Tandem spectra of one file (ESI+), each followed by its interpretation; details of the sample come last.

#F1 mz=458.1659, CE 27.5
strong (>30%): 458.1658 [C20H28NO11+ precursor] 114.0918 [C6H12NO+] 96.0814 [C6H10N+]
medium (5-30%): 440.1558 [C20H26NO10+ (loss of H2O)] 304.1391 [C13H22NO7+] 286.1286 [C13H20NO6+] 160.0971 [C7H14NO3+] 158.0814 [C7H12NO3+] 142.0865 [C7H12NO2+] 112.0762 [C6H10NO+] 94.0657 [C6H8N+] 85.0291 [C4H5O2+]
weak (<5%): 268.1179 137.0236 [C7H5O3+] 82.0660 70.0660 [C4H8N+] 69.0343 68.0505
Call: Ion formula probably C20H28NO11+. Confidence 0.86.

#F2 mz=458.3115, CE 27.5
strong (>30%): 127.0393 [C6H7O3+] 109.0289 [C6H5O2+] 99.0447 [C5H7O2+] 97.0291 [C5H5O2+] 95.0861 [C7H11+] 93.0706 [C7H9+] 81.0706 [C6H9+] 81.0341 [C5H5O+] 79.0550 [C6H7+] 69.0344 [C4H5O+] 67.0551 [C5H7+]
medium (5-30%): 261.2208 121.1019 [C9H13+] 119.0857 [C9H11+] 109.1016 [C8H13+] 107.0863 [C8H11+] 91.0551 [C7H7+] 55.0188 [C3H3O+]
Call: Likely formula C24H40O7 ([M+NH4]+, ion C24H44NO7+). Confidence 0.99.

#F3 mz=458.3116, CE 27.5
strong (>30%): 157.1012 [C12H13+] 135.1171 [C10H15+] 131.0858 [C10H11+] 121.1014 [C9H13+] 119.0858 [C9H11+] 109.1018 [C8H13+] 107.0861 [C8H11+] 105.0705 [C8H9+] 97.0291 [C5H5O2+] 95.0861 [C7H11+] 93.0705 [C7H9+] 91.0550 [C7H7+] 81.0706 [C6H9+] 81.0342 [C5H5O+] 79.0550 [C6H7+] 69.0344 [C4H5O+] 67.0551 [C5H7+]
medium (5-30%): 133.1015 [C10H13+]
Call: Likely formula C24H40O7 ([M+NH4]+, ion C24H44NO7+). Confidence 0.97.

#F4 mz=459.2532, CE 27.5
strong (>30%): 231.1379 [C15H19O2+] 229.1229 [C15H17O2+] 213.1275 [C15H17O+] 195.1171 [C15H15+] 185.1326 [C14H17+] 183.1172 [C14H15+] 159.1170 [C12H15+] 157.1014 [C12H13+] 155.0856 [C12H11+] 145.1013 [C11H13+] 143.0856 [C11H11+] 131.0857 [C10H11+] 129.0700 [C10H9+] 119.0859 [C9H11+] 105.0704 [C8H9+] 91.0548 [C7H7+] 81.0707 [C6H9+]
medium (5-30%): 157.0650 [C11H9O+]
Call: Precursor ion composition C30H35O4+; no structure assigned.

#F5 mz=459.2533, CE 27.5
strong (>30%): 459.2526 [C30H35O4+ precursor] 441.2427 [C30H33O3+ (loss of H2O)] 229.1225 [C15H17O2+] 225.1274 [C16H17O+] 211.1118 [C15H15O+] 183.1170 [C14H15+] 169.1014 [C13H13+] 168.0937 [C13H12+•] 157.1013 [C12H13+] 155.0856 [C12H11+] 143.0857 [C11H11+] 131.0857 [C10H11+] 119.0858 [C9H11+] 105.0703 [C8H9+] 91.0547 [C7H7+]
medium (5-30%): 413.2479 [C29H33O2+ (loss of CH2O2)] 181.1010 [C14H13+] 129.0699 [C10H9+]
Call: Ion formula probably C30H35O4+. Confidence 0.82.

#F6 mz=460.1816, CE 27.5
strong (>30%): 298.1289 [C14H20NO6+] 146.0602 [C9H8NO+]
medium (5-30%): 298.0723 280.1184 [C14H18NO5+] 172.0760 [C11H10NO+] 160.0760 [C10H10NO+] 149.1174 [C7H17O3+] 139.0390 [C7H7O3+] 136.0760 [C8H10NO+] 132.0811 [C9H10N+] 120.0447 [C7H6NO+] 118.0657 [C8H8N+] 97.0289 [C5H5O2+] 94.0657 [C6H8N+] 85.0291 [C4H5O2+] 73.0656 [C4H9O+] 69.0344 [C4H5O+] 59.0501 [C3H7O+]
Call: Likely formula C20H29NO11 ([M+H]+, ion C20H30NO11+). Confidence 0.97.

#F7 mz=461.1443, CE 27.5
strong (>30%): 341.1021 [C19H17O6+] 311.0915 [C18H15O5+] 107.0496 [C7H7O+]
medium (5-30%): 443.1339 [C23H23O9+ (loss of H2O)] 425.1235 [C23H21O8+ (loss of 2 H2O)] 407.1131 [C23H19O7+ (loss of 3 H2O)] 395.1129 [C22H19O7+ (loss of CH6O3)] 389.1022 [C23H17O6+ (loss of H8O4)] 365.1022 [C21H17O6+ (loss of C2H8O4)] 235.0602 [C12H11O5+] 231.0652 [C13H11O4+] 205.0497 [C11H9O4+]
weak (<5%): 377.1017 351.1248 337.1080 299.0917 217.0501 189.0540
Call: Likely formula C23H24O10 ([M+H]+, ion C23H25O10+). Confidence 1.00.

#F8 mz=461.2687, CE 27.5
strong (>30%): 159.1170 [C12H15+]
medium (5-30%): 443.2581 [C30H35O3+ (loss of H2O)] 415.2629 213.1276 [C15H17O+] 185.1326 [C14H17+] 169.1013 [C13H13+] 157.1013 [C12H13+] 155.0857 [C12H11+] 145.1013 [C11H13+] 143.0857 [C11H11+] 131.0857 [C10H11+] 129.0701 [C10H9+] 119.0858 [C9H11+] 117.0702 [C9H9+] 105.0703 [C8H9+] 93.0705 [C7H9+] 91.0548 [C7H7+] 81.0706 [C6H9+]
Call: The ion is C30H37O4+. Likely class: Prenol lipids. Confidence 0.97.

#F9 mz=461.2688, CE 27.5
strong (>30%): 461.2694 [C30H37O4+ precursor]
medium (5-30%): 229.1588 [C16H21O+] 211.1482 [C16H19+] 171.1172 [C13H15+] 169.1014 [C13H13+] 161.0963 [C11H13O+] 159.1169 [C12H15+] 157.1012 [C12H13+] 155.0856 [C12H11+] 145.1014 [C11H13+] 143.0857 [C11H11+] 133.1014 [C10H13+] 131.0856 [C10H11+] 119.0860 [C9H11+] 105.0704 [C8H9+] 91.0548 [C7H7+] 81.0706 [C6H9+] 79.0549 [C6H7+]
Call: The ion is C30H37O4+. Confidence 0.90.

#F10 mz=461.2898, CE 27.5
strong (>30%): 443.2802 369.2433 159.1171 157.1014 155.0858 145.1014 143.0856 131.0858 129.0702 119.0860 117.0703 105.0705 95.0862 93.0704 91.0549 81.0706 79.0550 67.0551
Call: No confident match or formula.

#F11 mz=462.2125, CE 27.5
strong (>30%): 462.2132 [C24H32NO8+ precursor] 300.1595 [C18H22NO3+] 107.0496 [C7H7O+]
medium (5-30%): 300.1272 269.1174 [C17H17O3+] 237.0910 [C16H13O2+] 192.1021 [C11H14NO2+] 175.0761 [C11H11O2+] 145.0649 [C10H9O+] 143.0493 [C10H7O+] 137.0598 [C8H9O2+] 121.0652 [C8H9O+] 115.0547 [C9H7+]
weak (<5%): 301.1635 265.1439 209.0963 [C15H13O+] 178.0862 85.0291 [C4H5O2+]
Call: Likely formula C24H31NO8 ([M+H]+, ion C24H32NO8+). Likely class: Isoquinolines and derivatives. Confidence 0.98.

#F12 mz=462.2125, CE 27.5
strong (>30%): 462.2129 [C24H32NO8+ precursor] 300.1596 [C18H22NO3+] 107.0496 [C7H7O+]
medium (5-30%): 269.1176 [C17H17O3+] 237.0903 209.0961 [C15H13O+] 192.1021 [C11H14NO2+] 175.0753 [C11H11O2+] 145.0651 [C10H9O+] 143.0493 [C10H7O+] 137.0598 [C8H9O2+] 121.0652 [C8H9O+] 115.0547 [C9H7+]
weak (<5%): 180.1026 177.0790 91.0549 85.0291 [C4H5O2+] 69.0344 [C4H5O+]
Call: Likely formula C24H31NO8 ([M+H]+, ion C24H32NO8+). Confidence 0.98.

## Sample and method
Organism listed for the study: Laurus nobilis
Acquired on: Q Exactive
Study: Reference metabolome of Laurus nobilis, several tissues, redundant spectra removed
